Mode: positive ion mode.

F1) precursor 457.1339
231.0651 5 C13H11O4+
233.0806 13 C13H13O4+
235.0599 10 C12H11O5+
249.0756 11 C13H13O5+
277.0705 24 C14H13O6+
295.0810 100 C14H15O7+
Composition C20H25O12+; not identified further. Estimated probability 1.00. It comes off at 3.5 min.

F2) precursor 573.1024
153.0183 22 C7H5O4+
379.0803 3
403.0819 3
421.0914 100 C23H17O8+
447.0733 9 C24H15O9+
531.0942 15 C28H19O11+ loss of C2H2O
573.1028 62 C30H21O12+ (precursor)
C30H21O12+; most likely C30H20O12 as [M+H]+. No structure assigned. Likely class: Flavonoids. Estimated probability 0.97. It comes off at 3.5 min.

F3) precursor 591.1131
153.0181 43 C7H5O4+
421.0913 10 C23H17O8+
439.1020 100 C23H19O9+
531.0922 8 C28H19O11+ loss of C2H4O2
573.1025 14 C30H21O12+ loss of H2O
591.1122 4 C30H23O13+ (precursor)
C30H23O13+; most likely C30H22O13 as [M+H]+. No structure assigned. Likely class: Flavonoids. Estimated probability 0.94. It comes off at 3.7 min.
Possible structures for C30H22O13 [M+H]+ (probability): O=C1CC(c2ccc(O)c(O)c2-c2c(C3CC(=O)c4c(O)cc(O)cc4O3)cc(O)c(O)c2O)Oc2cc(O)cc(O)c21 (in silico): 0.10; not listed: 0.90

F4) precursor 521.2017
103.0544 5 C8H7+
131.0492 100 C9H7O+
137.0602 5 C8H9O2+
161.0596 22 C10H9O2+
163.0753 52 C10H11O2+
Composition C26H33O11+; not identified further. Estimated probability 1.00. It comes off at 3.8 min.

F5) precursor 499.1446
245.0443 15 C13H9O5+
259.0600 24 C14H11O5+
301.0712 6 C16H13O6+
305.0653 100 C15H13O7+
319.0804 6 C16H15O7+
Composition C22H27O13+; not identified further. This ion alone may not settle the call. Estimated probability 0.98. It comes off at 3.9 min.

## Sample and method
Organism: Malus domestica
Mass spectrometer: Orbitrap Fusion
Setting: botanical garden, adult live plants
Material: leaf
Study: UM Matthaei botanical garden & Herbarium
